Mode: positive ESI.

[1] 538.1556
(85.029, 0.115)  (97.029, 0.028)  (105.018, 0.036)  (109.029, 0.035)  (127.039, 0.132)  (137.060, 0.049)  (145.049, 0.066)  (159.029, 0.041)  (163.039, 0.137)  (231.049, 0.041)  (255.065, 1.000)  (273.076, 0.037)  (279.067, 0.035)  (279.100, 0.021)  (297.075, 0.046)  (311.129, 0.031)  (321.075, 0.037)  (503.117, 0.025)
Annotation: Fragment formulas: 255.065 C15H11O4+, 163.039 C9H7O3+, 145.049 C6H9O4+, 137.060 C8H9O2+, 127.039 C6H7O3+, 85.029 C4H5O2+. C24H28NO13+; most likely C24H24O13 as [M+NH4]+. No structure assigned. (p = 0.99). Eluted at 4.3 min.
Possible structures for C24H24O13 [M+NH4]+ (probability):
  O=C(O)CC(=O)OCC1OC(Oc2cc(O)c3c(c2)OC=C(c2ccc(O)cc2)C3O)C(O)C(O)C1O: 0.15
  O=C(O)CC(=O)OCC1OC(OC2c3cccc(O)c3C(=O)c3c(O)cc(CO)cc32)C(O)C(O)C1O (in silico): 0.05
  O=C(O)CC(=O)OCC1OC(Oc2cccc3c2C(=O)OC(c2ccc(O)c(O)c2)C3)C(O)C(O)C1O (in silico): 0.03
  not listed: 0.77

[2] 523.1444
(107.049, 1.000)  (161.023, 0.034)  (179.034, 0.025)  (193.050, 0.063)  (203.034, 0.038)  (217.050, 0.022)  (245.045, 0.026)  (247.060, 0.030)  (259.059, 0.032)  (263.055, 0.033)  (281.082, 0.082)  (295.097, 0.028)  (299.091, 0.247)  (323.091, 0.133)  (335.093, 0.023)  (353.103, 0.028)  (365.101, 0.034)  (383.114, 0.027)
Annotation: Fragments: 323.091 C19H15O5+, 299.091 C17H15O5+, 193.050 C10H9O4+, 107.049 C7H7O+. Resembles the [M+H]+ spectrum of Coatlin A (O=C(c1ccc(O)c(C2OC(CO)C(O)C(O)C2O)c1O)C(O)Cc1ccc(O)cc1, m/z 437.1442); the precursor differs by +C3H2O3. That gives C24H26O13 ([M+H]+). Treat the relationship as a lead only. Eluted at 4.3 min.

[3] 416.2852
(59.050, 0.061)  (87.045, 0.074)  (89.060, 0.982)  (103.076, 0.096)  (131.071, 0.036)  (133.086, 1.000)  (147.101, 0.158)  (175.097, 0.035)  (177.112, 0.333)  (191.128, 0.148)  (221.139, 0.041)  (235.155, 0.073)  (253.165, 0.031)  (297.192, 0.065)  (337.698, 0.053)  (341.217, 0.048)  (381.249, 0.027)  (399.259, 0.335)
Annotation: Main product ions: 399.259 C18H39O9+, 191.128 C9H19O4+, 177.112 C8H17O4+, 147.101 C7H15O3+, 133.086 C6H13O3+, 89.060 C4H9O2+. C18H42NO9+; most likely C18H38O9 as [M+NH4]+. No structure assigned. Class: Organooxygen compounds. (p = 0.97). Eluted at 4.3 min.
Possible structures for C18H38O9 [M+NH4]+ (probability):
  CC(O)COC(C)COCCOCCOCCOCCOCCOCCO (in silico): 0.13
  COCCOCCOCCOCCOCCOCCOCCOCCCO: 0.05
  COCCOCCOCCOCCOCCOCCOCCOCCOC: 0.05
  CC(CO)OCC(C)OCCOCCOCCOCCOCCOCCO (in silico): 0.03
  not listed: 0.74

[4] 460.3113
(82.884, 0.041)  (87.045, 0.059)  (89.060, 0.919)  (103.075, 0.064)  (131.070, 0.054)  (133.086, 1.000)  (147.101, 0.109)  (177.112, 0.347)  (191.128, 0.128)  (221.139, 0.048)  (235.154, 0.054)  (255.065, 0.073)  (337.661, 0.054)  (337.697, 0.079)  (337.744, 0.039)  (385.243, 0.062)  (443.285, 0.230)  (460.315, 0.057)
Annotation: C20H46NO10+; most likely C20H42O10 as [M+NH4]+. No structure assigned. Class: Organooxygen compounds. (p = 0.97). Eluted at 4.4 min.
Possible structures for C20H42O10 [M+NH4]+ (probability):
  CC(O)COC(C)COCCOCCOCCOCCOCCOCCOCCO (in silico): 0.09
  CC(CO)OCC(C)OCCOCCOCCOCCOCCOCCOCCO (in silico): 0.06
  not listed: 0.85

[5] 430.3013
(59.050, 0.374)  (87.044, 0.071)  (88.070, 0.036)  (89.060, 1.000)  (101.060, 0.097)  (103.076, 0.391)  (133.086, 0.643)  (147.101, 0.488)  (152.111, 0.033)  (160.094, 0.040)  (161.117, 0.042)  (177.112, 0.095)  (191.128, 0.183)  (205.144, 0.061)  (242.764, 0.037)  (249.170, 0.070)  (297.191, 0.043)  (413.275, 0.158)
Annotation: Fragments: 147.101 C7H15O3+, 133.086 C6H13O3+, 103.076 C5H11O2+, 89.060 C4H9O2+. C19H44NO9+; most likely C19H40O9 as [M+NH4]+. No structure assigned. Class: Organooxygen compounds. (p = 0.96). Eluted at 4.6 min.

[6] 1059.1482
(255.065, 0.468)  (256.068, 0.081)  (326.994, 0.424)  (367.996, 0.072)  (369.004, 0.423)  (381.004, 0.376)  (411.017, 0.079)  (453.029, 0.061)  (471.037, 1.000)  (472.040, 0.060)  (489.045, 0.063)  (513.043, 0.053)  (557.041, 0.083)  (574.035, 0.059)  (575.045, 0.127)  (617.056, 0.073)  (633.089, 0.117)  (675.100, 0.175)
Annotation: No confident match or formula. Eluted at 4.7 min.

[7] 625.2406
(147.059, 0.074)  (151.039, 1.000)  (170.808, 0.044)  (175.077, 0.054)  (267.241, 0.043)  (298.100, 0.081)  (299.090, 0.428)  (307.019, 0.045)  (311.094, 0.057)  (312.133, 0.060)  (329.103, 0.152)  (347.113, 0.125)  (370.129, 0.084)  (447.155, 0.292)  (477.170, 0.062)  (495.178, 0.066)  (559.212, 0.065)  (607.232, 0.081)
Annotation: Not annotated. Eluted at 4.7 min.

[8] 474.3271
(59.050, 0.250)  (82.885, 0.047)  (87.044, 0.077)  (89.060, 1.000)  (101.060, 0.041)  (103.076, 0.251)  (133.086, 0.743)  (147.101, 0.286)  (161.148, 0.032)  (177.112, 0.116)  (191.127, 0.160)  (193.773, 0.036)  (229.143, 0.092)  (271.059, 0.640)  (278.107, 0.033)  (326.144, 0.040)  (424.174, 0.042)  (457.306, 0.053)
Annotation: Peaks explained: 147.101 C7H15O3+, 133.086 C6H13O3+, 103.076 C5H11O2+, 89.060 C4H9O2+. C21H48NO10+; most likely C21H44O10 as [M+NH4]+. No structure assigned. Class: Organooxygen compounds. (p = 0.96). Eluted at 4.7 min.
Possible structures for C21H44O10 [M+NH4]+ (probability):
  CCOCCOCCOCCOCCOCCOCCOCCOCCOCCOC: 0.12
  not listed: 0.88

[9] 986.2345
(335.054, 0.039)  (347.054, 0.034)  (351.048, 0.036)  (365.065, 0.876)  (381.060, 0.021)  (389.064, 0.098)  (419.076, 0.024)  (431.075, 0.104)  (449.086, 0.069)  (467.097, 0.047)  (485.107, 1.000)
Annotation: Unknown. Eluted at 4.8 min.

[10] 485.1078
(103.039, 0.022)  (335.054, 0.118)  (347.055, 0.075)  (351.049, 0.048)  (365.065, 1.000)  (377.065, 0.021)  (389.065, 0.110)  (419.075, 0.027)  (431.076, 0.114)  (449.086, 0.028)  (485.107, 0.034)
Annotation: Best ion formula, uncertain: C24H21O11+. (p = 0.83) May be an in-source fragment of scan 9. Eluted at 4.8 min.

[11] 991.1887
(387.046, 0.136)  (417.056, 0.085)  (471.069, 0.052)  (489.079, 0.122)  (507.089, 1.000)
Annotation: No annotation. Eluted at 4.8 min.

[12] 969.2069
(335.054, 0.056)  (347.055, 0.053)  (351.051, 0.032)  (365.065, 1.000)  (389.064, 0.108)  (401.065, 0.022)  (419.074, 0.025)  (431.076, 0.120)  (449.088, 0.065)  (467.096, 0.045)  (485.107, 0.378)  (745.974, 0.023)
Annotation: Unknown. Eluted at 4.8 min.

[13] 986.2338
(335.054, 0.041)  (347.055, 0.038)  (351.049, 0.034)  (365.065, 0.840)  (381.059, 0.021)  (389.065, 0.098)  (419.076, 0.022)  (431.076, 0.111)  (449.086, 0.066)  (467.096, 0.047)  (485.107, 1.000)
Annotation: No confident match or formula. Eluted at 4.8 min.

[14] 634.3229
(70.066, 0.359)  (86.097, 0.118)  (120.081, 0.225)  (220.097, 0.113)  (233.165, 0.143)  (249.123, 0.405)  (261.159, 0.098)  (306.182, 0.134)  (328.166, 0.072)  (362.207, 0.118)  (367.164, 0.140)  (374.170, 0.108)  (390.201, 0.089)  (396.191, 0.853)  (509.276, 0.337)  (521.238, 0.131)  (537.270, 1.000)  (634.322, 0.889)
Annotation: Peaks explained: 537.270 C29H37N4O6+, 396.191 C22H26N3O4+, 249.123 C13H17N2O3+, 70.066 C4H8N+. C34H44N5O7+; most likely C34H43N5O7 as [M+H]+. No structure assigned. (p = 0.92). Eluted at 4.8 min.

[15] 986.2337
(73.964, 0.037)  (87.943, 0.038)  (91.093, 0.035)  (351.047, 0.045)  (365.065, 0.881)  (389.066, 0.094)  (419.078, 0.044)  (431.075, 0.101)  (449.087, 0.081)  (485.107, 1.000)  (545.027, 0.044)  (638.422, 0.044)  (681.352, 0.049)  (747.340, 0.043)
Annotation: Not annotated. Eluted at 4.8 min.

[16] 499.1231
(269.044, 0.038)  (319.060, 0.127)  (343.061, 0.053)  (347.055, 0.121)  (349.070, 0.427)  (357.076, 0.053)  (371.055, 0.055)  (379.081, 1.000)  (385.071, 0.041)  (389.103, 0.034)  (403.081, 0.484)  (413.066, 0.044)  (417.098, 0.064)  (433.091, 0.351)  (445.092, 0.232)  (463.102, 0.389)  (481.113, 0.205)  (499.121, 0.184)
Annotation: Assigned ions: 463.102 C25H19O9+, 445.092 C25H17O8+, 433.091 C24H17O8+, 403.081 C23H15O7+, 379.081 C21H15O7+, 349.070 C20H13O6+. Ion formula C25H23O11+; adduct and structure open. (p = 0.99). Eluted at 4.9 min.

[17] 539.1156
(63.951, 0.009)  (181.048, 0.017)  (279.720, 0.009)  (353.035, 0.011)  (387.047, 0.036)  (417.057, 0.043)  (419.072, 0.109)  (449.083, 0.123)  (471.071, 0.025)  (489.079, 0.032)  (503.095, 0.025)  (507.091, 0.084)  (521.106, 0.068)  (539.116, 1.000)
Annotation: Assigned ions: 521.106 C25H22NaO11+, 507.091 C24H20NaO11+, 449.083 C22H18NaO9+, 419.072 C21H16NaO8+, 417.057 C21H14NaO8+, 387.047 C20H12NaO7+. C25H24NaO12+; most likely C25H24O12 as [M+Na]+. No structure assigned. (p = 0.95). Eluted at 4.9 min.

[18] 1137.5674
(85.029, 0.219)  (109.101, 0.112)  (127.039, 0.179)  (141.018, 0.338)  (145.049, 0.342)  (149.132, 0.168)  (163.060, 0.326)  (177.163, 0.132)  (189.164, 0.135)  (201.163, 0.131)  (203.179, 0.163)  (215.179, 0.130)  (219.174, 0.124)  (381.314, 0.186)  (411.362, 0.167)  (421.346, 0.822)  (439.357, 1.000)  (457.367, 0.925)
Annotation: Fragments: 457.367 C30H49O3+, 439.357 C30H47O2+, 421.346 C30H45O+, 145.049 C6H9O4+. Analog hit: a known compound | CC1(C)CC2C3=CCC4C5(C)CCC(OC6OC(C(=O)O)C(O)C(O)C6OC6OC(CO)C(O)C(O)C6O)C(C)(CO)C5CCC4(C)C3(C)CCC2(C)C(OC2OCC(O)C(OC3OC(CO)C(O)C(O)C3O)C2O)C1O | [M+H]+ | delta +30.0106 | +CH2O. Formula C54H88O25, [M+H]+. The link is tentative. Eluted at 4.9 min.

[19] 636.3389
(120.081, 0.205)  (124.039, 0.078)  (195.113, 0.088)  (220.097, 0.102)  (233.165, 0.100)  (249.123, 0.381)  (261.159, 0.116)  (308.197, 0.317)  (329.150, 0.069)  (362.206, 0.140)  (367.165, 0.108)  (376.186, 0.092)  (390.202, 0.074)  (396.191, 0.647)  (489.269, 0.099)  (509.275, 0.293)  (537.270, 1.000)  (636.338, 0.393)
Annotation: Fragments: 537.270 C29H37N4O6+, 396.191 C22H26N3O4+, 249.123 C13H17N2O3+. C34H46N5O7+; most likely C34H45N5O7 as [M+H]+. No structure assigned. Class: Carboxylic acids and derivatives. (p = 0.99). Eluted at 5.0 min.
Possible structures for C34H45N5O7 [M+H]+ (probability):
  CCC(C)C1NC(=O)C2C(CCN2C(=O)C(N)C(C)C)Oc2ccc(cc2)CC(C(=O)O)NC(=O)C(Cc2ccccc2)NC1=O: 0.43
  not listed: 0.57

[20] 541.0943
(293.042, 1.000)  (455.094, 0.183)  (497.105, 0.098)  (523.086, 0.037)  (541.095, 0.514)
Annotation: Fragment formulas: 497.105 C23H22NaO11+, 455.094 C21H20NaO10+, 293.042 C15H10NaO5+. Ion formula C24H22NaO13+; adduct and structure open. (p = 0.97). Eluted at 5.1 min.

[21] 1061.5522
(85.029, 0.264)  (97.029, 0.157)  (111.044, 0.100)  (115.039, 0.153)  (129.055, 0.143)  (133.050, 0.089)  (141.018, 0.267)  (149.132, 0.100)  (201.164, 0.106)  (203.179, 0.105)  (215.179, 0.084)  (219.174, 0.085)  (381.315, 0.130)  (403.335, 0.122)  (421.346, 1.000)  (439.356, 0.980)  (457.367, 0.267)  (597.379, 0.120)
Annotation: Main product ions: 457.367 C30H49O3+, 439.356 C30H47O2+, 421.346 C30H45O+, 141.018 C6H5O4+. C52H85O22+; most likely C52H84O22 as [M+H]+. No structure assigned. (p = 0.92). Eluted at 5.1 min.

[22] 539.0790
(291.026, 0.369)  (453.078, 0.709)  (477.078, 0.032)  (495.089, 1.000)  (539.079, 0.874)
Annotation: Fragment formulas: 495.089 C23H20NaO11+, 453.078 C21H18NaO10+. C24H20NaO13+; most likely C24H20O13 as [M+Na]+. No structure assigned. (p = 0.98). Eluted at 5.2 min.
Possible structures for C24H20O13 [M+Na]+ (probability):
  O=C(O)CC(=O)OCC1OC(Oc2ccc3c(c2)oc(=O)c2c4ccc(O)cc4oc32)C(O)C(O)C1O (in silico): 0.15
  not listed: 0.85

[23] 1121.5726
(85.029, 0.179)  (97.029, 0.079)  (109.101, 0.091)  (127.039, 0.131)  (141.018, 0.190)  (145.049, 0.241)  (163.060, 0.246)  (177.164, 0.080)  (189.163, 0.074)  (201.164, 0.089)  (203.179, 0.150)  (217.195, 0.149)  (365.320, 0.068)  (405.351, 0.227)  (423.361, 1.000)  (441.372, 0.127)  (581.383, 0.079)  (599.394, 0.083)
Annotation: Assigned ions: 423.361 C30H47O+, 163.060 C6H11O5+, 145.049 C6H9O4+. C54H89O24+; most likely C54H88O24 as [M+H]+. No structure assigned. Class: Prenol lipids. (p = 0.87). Eluted at 5.3 min.

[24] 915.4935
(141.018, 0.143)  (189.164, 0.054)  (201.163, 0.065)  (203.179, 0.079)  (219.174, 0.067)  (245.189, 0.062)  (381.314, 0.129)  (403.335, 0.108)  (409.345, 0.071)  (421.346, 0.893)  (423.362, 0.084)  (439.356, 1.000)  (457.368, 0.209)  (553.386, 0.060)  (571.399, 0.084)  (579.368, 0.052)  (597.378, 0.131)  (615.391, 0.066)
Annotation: Fragment formulas: 457.368 C30H49O3+, 439.356 C30H47O2+, 421.346 C30H45O+. C46H75O18+; most likely C46H74O18 as [M+H]+. No structure assigned. (p = 0.96). Eluted at 5.3 min.

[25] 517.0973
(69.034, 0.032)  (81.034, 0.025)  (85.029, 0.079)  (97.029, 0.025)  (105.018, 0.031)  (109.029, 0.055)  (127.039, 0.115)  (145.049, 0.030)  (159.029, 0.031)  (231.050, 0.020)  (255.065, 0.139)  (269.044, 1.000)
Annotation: Ion formula C24H21O13+; adduct and structure open. (p = 1.00). Eluted at 5.3 min.

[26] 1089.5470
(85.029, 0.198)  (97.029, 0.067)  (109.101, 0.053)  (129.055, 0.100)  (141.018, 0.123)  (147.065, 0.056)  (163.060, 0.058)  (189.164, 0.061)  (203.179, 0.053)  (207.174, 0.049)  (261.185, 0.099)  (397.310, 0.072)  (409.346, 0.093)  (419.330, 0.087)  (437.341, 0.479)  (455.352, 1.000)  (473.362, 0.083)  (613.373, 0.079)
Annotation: C53H85O23+; most likely C53H84O23 as [M+H]+. No structure assigned. Class: Prenol lipids. (p = 0.95). Eluted at 5.3 min.

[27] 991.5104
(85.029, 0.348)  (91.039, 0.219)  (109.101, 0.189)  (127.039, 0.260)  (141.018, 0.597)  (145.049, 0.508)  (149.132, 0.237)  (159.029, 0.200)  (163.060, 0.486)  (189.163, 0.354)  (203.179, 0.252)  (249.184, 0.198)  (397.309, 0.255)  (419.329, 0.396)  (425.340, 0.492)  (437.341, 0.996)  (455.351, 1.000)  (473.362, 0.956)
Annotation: Fragments: 473.362 C30H49O4+, 455.351 C30H47O3+, 437.341 C30H45O2+, 425.340 C29H45O2+, 145.049 C6H9O4+, 141.018 C6H5O4+. C48H79O21+; most likely C48H78O21 as [M+H]+. No structure assigned. (p = 0.98). Eluted at 5.4 min.

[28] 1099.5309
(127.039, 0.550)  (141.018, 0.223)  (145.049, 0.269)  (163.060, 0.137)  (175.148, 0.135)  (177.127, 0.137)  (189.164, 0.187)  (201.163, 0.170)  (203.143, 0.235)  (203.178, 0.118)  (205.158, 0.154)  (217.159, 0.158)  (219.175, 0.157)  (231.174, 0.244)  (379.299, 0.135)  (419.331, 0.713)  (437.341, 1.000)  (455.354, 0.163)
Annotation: Assigned ions: 437.341 C30H45O2+, 419.331 C30H43O+, 231.174 C16H23O+, 203.143 C14H19O+, 145.049 C6H9O4+, 127.039 C6H7O3+. Ion formula C54H83O23+; adduct and structure open. (p = 0.93). Eluted at 5.5 min.

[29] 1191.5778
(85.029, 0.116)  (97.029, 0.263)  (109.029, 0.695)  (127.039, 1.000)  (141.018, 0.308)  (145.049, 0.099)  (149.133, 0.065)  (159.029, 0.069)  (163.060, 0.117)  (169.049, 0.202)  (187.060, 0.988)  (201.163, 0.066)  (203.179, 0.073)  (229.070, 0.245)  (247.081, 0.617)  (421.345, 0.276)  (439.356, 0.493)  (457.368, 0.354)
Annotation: Assigned ions: 187.060 C8H11O5+, 127.039 C6H7O3+, 109.029 C6H5O2+. Ion formula C57H91O26+; adduct and structure open. Class: Organooxygen compounds. (p = 0.98). Eluted at 5.5 min.

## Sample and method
Organism listed for the study: Viridiplantae
Acquired on: Orbitrap Fusion
Sample: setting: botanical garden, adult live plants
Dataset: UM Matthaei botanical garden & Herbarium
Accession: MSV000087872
